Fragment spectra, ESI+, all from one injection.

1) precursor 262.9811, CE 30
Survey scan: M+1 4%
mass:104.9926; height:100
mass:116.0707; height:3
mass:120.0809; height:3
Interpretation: Unassigned. Retention 7.9 min.

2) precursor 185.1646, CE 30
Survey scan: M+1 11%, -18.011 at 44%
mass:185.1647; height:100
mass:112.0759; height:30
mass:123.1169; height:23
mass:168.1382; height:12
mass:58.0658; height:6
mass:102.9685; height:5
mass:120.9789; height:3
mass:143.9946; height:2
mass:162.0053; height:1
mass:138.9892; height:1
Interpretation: Ion formula C10H21N2O+; adduct and structure open. (p = 1.00). Retention 7.9 min.
Peak formulas, by exact mass: 58.0658: C3H8N+ | 112.0759: C6H10NO+ | 123.1169: C9H15+ | 168.1382: C10H18NO+ | 185.1647: C10H21N2O+ (precursor)

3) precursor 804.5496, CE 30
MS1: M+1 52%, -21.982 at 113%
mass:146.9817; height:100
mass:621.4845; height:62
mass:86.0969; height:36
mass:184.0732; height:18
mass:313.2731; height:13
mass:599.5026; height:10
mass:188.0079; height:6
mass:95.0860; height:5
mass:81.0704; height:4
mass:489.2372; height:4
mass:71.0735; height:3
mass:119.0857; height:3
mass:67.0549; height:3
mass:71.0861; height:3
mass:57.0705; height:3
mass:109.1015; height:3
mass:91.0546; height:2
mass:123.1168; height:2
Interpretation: Likely formula C44H80NO8P ([M+Na]+, ion C44H80NNaO8P+). Class: Glycerophospholipids. (p = 0.93). Retention 8.3 min.
Peak formulas, by exact mass: 81.0704: C6H9+ | 86.0969: C5H12N+ | 95.0860: C7H11+ | 146.9817: C2H5NaO4P+ | 188.0079: C4H8NNaO4P+ | 489.2372: C25H39NaO6P+

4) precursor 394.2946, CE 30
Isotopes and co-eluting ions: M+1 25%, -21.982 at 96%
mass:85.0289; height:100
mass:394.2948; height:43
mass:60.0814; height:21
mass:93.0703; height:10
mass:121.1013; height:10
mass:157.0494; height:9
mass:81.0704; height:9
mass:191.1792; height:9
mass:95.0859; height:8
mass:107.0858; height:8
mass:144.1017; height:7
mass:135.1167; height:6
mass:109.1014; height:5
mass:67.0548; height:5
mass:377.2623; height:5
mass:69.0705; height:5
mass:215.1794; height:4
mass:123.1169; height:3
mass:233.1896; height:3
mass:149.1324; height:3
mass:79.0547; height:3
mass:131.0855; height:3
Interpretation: Ion formula C23H40NO4+; adduct and structure open. Class: Fatty Acyls. (p = 1.00). Retention 7.8 min.
Peak formulas, by exact mass: 60.0814: C3H10N+ | 67.0548: C5H7+ | 69.0705: C5H9+ | 81.0704: C6H9+ | 85.0289: C4H5O2+ | 93.0703: C7H9+ | 95.0859: C7H11+ | 107.0858: C8H11+ | 109.1014: C8H13+ | 121.1013: C9H13+ | 135.1167: C10H15+ | 144.1017: C7H14NO2+ | 157.0494: C7H9O4+ | 191.1792: C14H23+ | 215.1794: C16H23+ | 394.2948: C23H40NO4+ (precursor)

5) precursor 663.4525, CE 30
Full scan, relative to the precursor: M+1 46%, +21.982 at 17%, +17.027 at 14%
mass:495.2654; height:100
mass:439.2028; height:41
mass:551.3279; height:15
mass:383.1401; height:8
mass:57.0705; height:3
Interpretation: Unassigned. Retention 8.0 min.

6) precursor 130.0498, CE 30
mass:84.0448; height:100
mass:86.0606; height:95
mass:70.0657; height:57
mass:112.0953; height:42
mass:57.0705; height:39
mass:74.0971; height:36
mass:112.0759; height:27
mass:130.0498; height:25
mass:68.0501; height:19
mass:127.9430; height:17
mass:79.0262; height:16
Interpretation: Ion formula C5H8NO3+; adduct and structure open. May be an in-source fragment. (p = 0.99). Retention 8.1 min.
Peak formulas, by exact mass: 68.0501: C4H6N+ | 84.0448: C4H6NO+ | 86.0606: C4H8NO+ | 130.0498: C5H8NO3+ (precursor)

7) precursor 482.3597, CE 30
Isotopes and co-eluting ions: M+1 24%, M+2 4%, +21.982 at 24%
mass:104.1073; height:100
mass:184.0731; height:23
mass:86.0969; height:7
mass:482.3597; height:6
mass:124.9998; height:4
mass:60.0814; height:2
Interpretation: [M+H]+ of LPC O-16:0, C24H52NO6P; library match, given at the level the spectrum supports. Belongs to ether lysophosphatidylcholine. Retention 8.2 min.
Peak formulas, by exact mass: 60.0814: C3H10N+ | 86.0969: C5H12N+ | 104.1073: C5H14NO+ | 124.9998: C2H6O4P+ | 184.0731: C5H15NO4P+ | 482.3597: C24H53NO6P+ (precursor)

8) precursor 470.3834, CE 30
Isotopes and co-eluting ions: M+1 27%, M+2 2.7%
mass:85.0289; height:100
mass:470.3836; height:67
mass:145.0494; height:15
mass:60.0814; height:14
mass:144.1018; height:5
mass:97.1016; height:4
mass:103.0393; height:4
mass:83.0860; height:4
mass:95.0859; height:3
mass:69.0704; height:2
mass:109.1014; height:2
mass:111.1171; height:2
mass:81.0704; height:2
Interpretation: [M+H]+ of CAR 20:1;O, C27H51NO5 (rule-based lipid annotation). Retention 8.0 min.
Peak formulas, by exact mass: 60.0814: C3H10N+ | 83.0860: C6H11+ | 85.0289: C4H5O2+ | 97.1016: C7H13+ | 103.0393: C4H7O3+ | 144.1018: C7H14NO2+ | 145.0494: C6H9O4+ | 470.3836: C27H52NO5+ (precursor)

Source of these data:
Sample origin: Mus musculus
Acquired on: Thermo Q Exactive HF-X Orbitrap
Extract: acetonitrile/methanol/water 4/4/2
Material: Liver
Method: HILIC positive mode
Genotype: hepatic Pptc7 knockout
Treatment: fasting 18 h
Sample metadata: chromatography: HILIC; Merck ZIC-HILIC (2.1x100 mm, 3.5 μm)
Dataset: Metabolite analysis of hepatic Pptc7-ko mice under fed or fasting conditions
